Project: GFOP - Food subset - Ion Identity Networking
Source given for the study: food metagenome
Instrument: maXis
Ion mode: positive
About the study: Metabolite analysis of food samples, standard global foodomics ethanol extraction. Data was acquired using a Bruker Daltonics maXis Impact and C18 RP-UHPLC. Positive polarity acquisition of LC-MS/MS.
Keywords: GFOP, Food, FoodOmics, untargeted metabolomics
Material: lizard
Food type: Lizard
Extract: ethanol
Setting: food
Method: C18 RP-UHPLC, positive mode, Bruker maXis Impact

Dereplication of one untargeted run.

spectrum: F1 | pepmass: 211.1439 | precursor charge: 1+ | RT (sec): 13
68.0493 : 3%
95.0606 : 30% C5H7N2+
96.0679 : 52%
97.0744 : 7%
107.0595 : 8% C6H7N2+
109.0756 : 100% C6H9N2+
110.0770 : 11%
124.0861 : 10%
125.0701 : 5% C6H9N2O+ (C5H10O lost)
126.1022 : 10%
135.0545 : 10%
153.0656 : 40% C7H9N2O2+ (C4H10 lost)
166.0967 : 9%
168.1127 : 6%
170.0914 : 12%
Result: Composition C11H19N2O2+; not identified further.

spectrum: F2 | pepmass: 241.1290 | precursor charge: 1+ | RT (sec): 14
95.0602 : 15% C5H7N2+ from *Cc1cncn1C
96.0681 : 43%
97.0752 : 13% C5H9N2+ from *Cc1cncn1C
104.1068 : 7%
109.0755 : 100% C6H9N2+
110.0780 : 7%
111.0559 : 4%
124.0865 : 8% C6H10N3+
125.0697 : 5% C6H9N2O+
126.1019 : 43% C6H12N3+
135.0548 : 9% C7H7N2O+
150.1018 : 8% C8H12N3+ (C2H5NO3 lost)
153.0654 : 39% C7H9N2O2+ from *C(Cc1cncn1C)C(=O)O
154.0673 : 3%
168.1121 : 7% C8H14N3O+ (C2H3NO2 lost)
170.0922 : 54% C7H12N3O2+ (C3H5NO lost)
171.0943 : 3%
180.1119 : 6% C9H14N3O+ (CH3NO2 lost)
197.1413 : 4%
212.1032 : 4% C9H14N3O3+ (CH3N lost)
224.1022 : 4% C10H14N3O3+ (NH3 lost)
241.1290 : 13% precursor
Result: C10H16N4O3, seen as [M+H]+. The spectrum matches Anserine, Cn1cncc1CC(N=C(O)CCN)C(=O)O (MSI level 2). Regioisomers cannot be ruled out by MS2. Class: Organic acids and derivatives / Peptidomimetics.

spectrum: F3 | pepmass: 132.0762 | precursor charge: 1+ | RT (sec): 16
69.0410 : 5%
72.0572 : 13%
87.0570 : 20%
87.0791 : 19%
90.0551 : 81% C3H8NO2+ (CH2N2 lost)
91.0613 : 4%
102.0911 : 11%
114.0665 : 10% C4H8N3O+ (H2O lost)
119.0686 : 10%
130.0892 : 4%
132.0768 : 100% precursor
Result: Putatively Creatine (C4H9N3O2, [M+H]+): CN(CC(=O)O)C(=N)N. Compound class: Organic acids and derivatives / Carboxylic acids and derivatives.

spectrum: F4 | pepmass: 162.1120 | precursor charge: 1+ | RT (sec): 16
58.0680 : 3%
60.0823 : 5%
85.0284 : 29% C4H5O2+ (C3H11NO lost)
86.0310 : 2%
96.0798 : 12% C6H10N+ (CH6O3 lost)
97.0849 : 3%
102.0909 : 72% C5H12NO+ (C2H4O2 lost)
103.0138 : 3%
103.0387 : 62% C4H7O3+ (C3H9N lost)
103.0948 : 3%
114.0914 : 10% C6H12NO+ (CH4O2 lost)
115.0940 : 2%
160.0962 : 2%
162.1122 : 100% precursor
Result: Composition C7H16NO3+; not identified further.

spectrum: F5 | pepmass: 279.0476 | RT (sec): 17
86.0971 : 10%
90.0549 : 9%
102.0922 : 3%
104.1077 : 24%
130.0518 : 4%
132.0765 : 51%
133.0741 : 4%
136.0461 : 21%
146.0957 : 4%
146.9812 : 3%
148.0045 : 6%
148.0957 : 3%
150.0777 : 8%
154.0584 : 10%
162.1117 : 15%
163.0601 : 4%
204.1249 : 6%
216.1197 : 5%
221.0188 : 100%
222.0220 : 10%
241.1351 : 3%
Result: No annotation.

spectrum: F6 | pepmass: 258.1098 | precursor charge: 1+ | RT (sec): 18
71.0725 : 3%
86.0965 : 18% C5H12N+
98.9839 : 15% H4O4P+
104.1069 : 45% C5H14NO+ choline
124.9994 : 100% C2H6O4P+
132.0767 : 8%
137.0464 : 5%
143.0094 : 4%
166.0630 : 8% C5H13NO3P+ from *P(=O)([O-])OCC[N+](C)(C)C
169.0620 : 7%
184.0726 : 75% C5H15NO4P+ phosphocholine head group
258.1097 : 5% precursor
Result: Level 2: Glycero-3-phosphocholine | C8H20NO6P | [M+H]+ | C[N+](C)(C)CCOP(=O)([O-])OCC(O)CO. Compound class: Lipids and lipid-like molecules > Glycerophospholipids.

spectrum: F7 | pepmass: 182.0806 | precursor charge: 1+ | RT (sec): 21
91.0543 : 100% C7H7+ benzyl/tropylium
92.0579 : 5%
95.0492 : 45% C6H7O+ from *c1ccc(O)cc1
103.0538 : 4% C8H7+ (CH5NO3 lost)
105.0450 : 4%
107.0486 : 23% C7H7O+ hydroxybenzyl
109.0635 : 5% C7H9O+ from *Cc1ccc(O)cc1
118.0651 : 11% C8H8N+ (CH2O2 + H2O lost)
119.0487 : 67% C8H7O+ (CH5NO2 lost)
120.0524 : 5%
123.0436 : 55% C7H7O2+ (C2H5NO lost)
124.0470 : 4%
135.0304 : 5%
136.0753 : 85% C8H10NO+ tyrosine immonium
137.0795 : 6%
147.0437 : 9% C9H7O2+ (H2O + NH3 lost)
153.0397 : 4%
Result: [M+H]+ of Tyrosine (C9H11NO3); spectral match. NC(Cc1ccc(O)cc1)C(=O)O. Class: Carboxylic acids and derivatives.

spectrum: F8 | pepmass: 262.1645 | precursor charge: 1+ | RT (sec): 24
59.0526 : 5%
84.0810 : 4% C5H10N+
85.0286 : 100% C4H5O2+
86.0321 : 4%
86.0957 : 4%
87.0316 : 8%
98.0957 : 6% C6H12N+
103.0387 : 5% C4H7O3+
126.0545 : 6% C6H8NO2+
128.1049 : 5%
130.0443 : 4%
131.0567 : 25%
132.1036 : 14%
137.0449 : 8% C4H9O5+
140.0688 : 4%
144.1022 : 30% C7H14NO2+
145.0477 : 34%
162.1140 : 4%
182.1191 : 25%
185.0816 : 6%
200.1276 : 78% C10H18NO3+ (C2H6O2 lost)
201.1328 : 5%
204.1284 : 5%
218.1391 : 5%
228.1243 : 22%
246.1362 : 6%
262.1632 : 55% precursor
Result: acylcarnitine; CAR 5:0;O; C12H23NO5; [M+H]+. Only the carbons, unsaturation and extra oxygens of the chain are known.

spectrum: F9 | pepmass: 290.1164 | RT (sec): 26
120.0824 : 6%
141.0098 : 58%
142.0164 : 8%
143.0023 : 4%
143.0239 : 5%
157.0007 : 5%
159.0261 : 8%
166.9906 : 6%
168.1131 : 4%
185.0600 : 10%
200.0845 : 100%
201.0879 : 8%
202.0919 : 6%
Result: No annotation.

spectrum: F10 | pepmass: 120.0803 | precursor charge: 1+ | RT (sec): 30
77.0387 : 13% C6H5+ (C2H5N lost)
91.0543 : 42% C7H7+ (CH3N lost)
92.0586 : 5%
93.0695 : 4%
95.0505 : 10%
102.0449 : 11%
103.0537 : 100% C8H7+ (NH3 lost)
104.0565 : 12%
105.0442 : 19%
118.0639 : 10%
120.0808 : 23% precursor
Result: Composition C8H10N+; not identified further.

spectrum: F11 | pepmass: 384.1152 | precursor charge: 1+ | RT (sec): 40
136.0612 : 15% C5H6N5+ protonated adenine
162.0772 : 25% C7H8N5+
188.0560 : 13% C8H6N5O+
192.0503 : 17%
206.0672 : 12% C8H8N5O2+
234.0619 : 14% C9H8N5O3+
252.0721 : 100% C9H10N5O4+ from *n1cnc2c(NC(CC(=O)O)C(=O)O)ncnc21
253.0746 : 12%
Result: [M+H]+ of S-N6-succinyladenosine (C14H17N5O8); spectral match. O=C(O)CC(Nc1ncnc2c1ncn2C1OC(CO)C(O)C1O)C(=O)O. Belongs to Nucleosides, nucleotides, and analogues / Purine nucleosides.

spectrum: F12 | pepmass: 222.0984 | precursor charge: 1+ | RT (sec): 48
92.0507 : 6%
94.0281 : 22% C5H4NO+
105.0434 : 8%
108.0533 : 9%
110.0600 : 11% C6H8NO+
114.1026 : 12%
117.0430 : 17%
131.1292 : 8%
132.0555 : 28% C7H6N3+ (C2H6N2O2 lost)
133.0503 : 36% C6H5N4+ (C3H7NO2 lost)
136.0853 : 8%
144.0557 : 6% C8H6N3+ (CH6N2O2 lost)
159.0663 : 74% C8H7N4+ (CH5NO2 lost)
160.0709 : 6%
161.0818 : 50% C8H9N4+ (CH3NO2 lost)
162.0859 : 8%
165.0657 : 5% C8H9N2O2+ (CH3N3 lost)
165.1035 : 8%
177.0763 : 34% C8H9N4O+ (CH3NO lost)
178.0737 : 9%
187.0599 : 13% C9H7N4O+ (H2O + NH3 lost)
204.0864 : 100% C9H10N5O+ (H2O lost)
205.0707 : 17% C9H9N4O2+ (NH3 lost)
Result: C9H12N5O2+; most likely C9H11N5O2 as [M+H]+. No structure assigned.

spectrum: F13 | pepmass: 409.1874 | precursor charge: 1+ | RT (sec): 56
132.0795 : 4%
144.0819 : 6%
146.0596 : 16% C9H8NO+
159.0891 : 8%
188.0705 : 100% C11H10NO2+
189.0738 : 9%
205.0728 : 3%
205.0976 : 39%
206.0985 : 3%
Result: Composition C22H25N4O4+; not identified further. Likely class: Indoles and derivatives.
Possible structures for C11H12N2O2 [2M+H]+ (probability): Tryptophan, NC(Cc1c[nH]c2ccccc12)C(=O)O: 0.30; something else: 0.70

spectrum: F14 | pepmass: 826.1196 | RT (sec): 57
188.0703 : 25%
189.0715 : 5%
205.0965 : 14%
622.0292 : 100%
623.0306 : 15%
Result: Unassigned.

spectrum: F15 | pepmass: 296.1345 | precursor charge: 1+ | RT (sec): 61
136.0601 : 23% C4H10NO4+
164.0472 : 5%
164.0928 : 100% C7H10N5+
165.0954 : 11%
Result: C12H18N5O4+; most likely C12H17N5O4 as [M+H]+. No structure assigned. Likely class: Purine nucleosides.
Possible structures for C12H17N5O4 [M+H]+ (probability): n6-ethyladenosine, CCNc1ncnc2c1ncn2C1OC(CO)C(O)C1O: 0.38; something else: 0.62

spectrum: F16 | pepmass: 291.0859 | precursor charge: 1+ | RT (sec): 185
119.0482 : 7% C8H7O+
123.0435 : 67% C7H7O2+
124.0462 : 3%
139.0381 : 100% C7H7O3+
140.0424 : 8%
143.0492 : 6% C10H7O+
147.0439 : 33% C9H7O2+
161.0595 : 18% C10H9O2+
165.0533 : 8% C9H9O3+
177.0544 : 3% C10H9O3+
179.0695 : 8% C10H11O3+
189.0544 : 5% C11H9O3+
207.0635 : 10%
Result: epicatechin, C15H14O6, [M+H]+, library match (level 2). SMILES Oc1cc(O)c2c(c1)OC(c1ccc(O)c(O)c1)C(O)C2 The spectrum does not separate it from 3`,4,4`,5,7-Pentahydroxyflavan (Oc1cc(O)c2c(c1)OC(c1ccc(O)c(O)c1)CC2O). (Phenylpropanoids and polyketides / Flavonoids)

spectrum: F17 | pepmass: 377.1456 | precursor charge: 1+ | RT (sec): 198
172.0864 : 20% C10H10N3+
198.0659 : 5% C11H8N3O+
200.0816 : 7% C11H10N3O+
216.0759 : 13%
243.0872 : 100% C12H11N4O2+ from *n1c2nc(=O)[nH]c(=O)c-2nc2cc(C)c(C)cc21
244.0898 : 14%
359.1363 : 5%
377.1451 : 29% precursor
Result: C17H20N4O6, seen as [M+H]+. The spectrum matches Riboflavin, Cc1cc2nc3c(=O)[nH]c(=O)nc-3n(CC(O)C(O)C(O)CO)c2cc1C (MSI level 2). Compound class: Organoheterocyclic compounds > Pteridines and derivatives.

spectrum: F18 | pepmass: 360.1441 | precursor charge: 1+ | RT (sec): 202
121.0661 : 4%
123.0441 : 23% C7H7O2+
145.0642 : 5% C10H9O+
147.0427 : 10% C9H7O2+
163.0356 : 4%
163.0741 : 15% C10H11O2+
165.0526 : 4%
173.0596 : 7% C11H9O2+
179.0699 : 11% C10H11O3+
185.0656 : 3%
190.0852 : 24% C11H12NO2+
191.0698 : 100% C11H11O3+
192.0761 : 14%
203.0695 : 4%
208.0965 : 88% C11H14NO3+
209.0267 : 3%
209.1001 : 13%
215.0292 : 4%
325.1068 : 8% C19H17O5+ (H2O + NH3 lost)
343.1175 : 4% C19H19O6+ (NH3 lost)
Result: C19H22NO6+; most likely C19H21NO6 as [M+H]+. No structure assigned. Likely class: Flavonoids.
Possible structures for C19H21NO6 [M+H]+ (probability): Oc1ccc(C2Oc3cc(O)c(C4CCCN4)c(O)c3CC2O)cc1O (in silico): 0.12; Oc1ccc(C2Oc3c(c(O)cc(O)c3C3CCCN3)CC2O)cc1O (in silico): 0.03; something else: 0.85

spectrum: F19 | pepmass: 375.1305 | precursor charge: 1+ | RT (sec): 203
172.0866 : 19% C10H10N3+
184.0861 : 3%
200.0809 : 8% C11H10N3O+
214.0958 : 8%
216.0757 : 9% C11H10N3O2+
243.0871 : 100% C12H11N4O2+
244.0890 : 8%
285.0958 : 18% C11H15N3O6+•
339.1071 : 8% C17H15N4O4+ (2 H2O lost)
357.1188 : 18% C17H17N4O5+ (H2O lost)
358.1222 : 3%
375.1317 : 17% precursor
Result: C17H19N4O6+; most likely C17H18N4O6 as [M+H]+. No structure assigned. Likely class: Pteridines and derivatives.
Possible structures for C17H18N4O6 [M+H]+ (probability): Cc1cc2nc3c(=O)[nH]c(=O)nc-3n(CC(O)C(O)C(=O)CO)c2cc1C: 0.27; Cc1cc2nc3c(=O)[nH]c(=O)nc-3n(CC3OC(O)C(O)C3O)c2cc1C: 0.06; something else: 0.67

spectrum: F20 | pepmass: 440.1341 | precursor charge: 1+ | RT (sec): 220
147.0477 : 3%
185.0977 : 3%
201.0532 : 21% C12H9O3+
213.0519 : 4%
228.0648 : 4% C13H10NO3+
229.0698 : 4%
242.0809 : 13% C14H12NO3+
243.0848 : 5%
244.0955 : 6% C14H14NO3+
254.0795 : 3%
258.0766 : 6%
259.0638 : 4%
270.0756 : 100% C15H12NO4+
271.0808 : 23%
272.0906 : 27% C15H14NO4+
273.0929 : 5%
300.0869 : 4%
353.1029 : 6%
365.1044 : 5%
380.1075 : 3%
394.1270 : 8% C22H20NO6+ (CH2O2 lost)
422.1247 : 29%
423.1219 : 4%
440.1314 : 5% precursor
Result: Composition C23H22NO8+; not identified further.
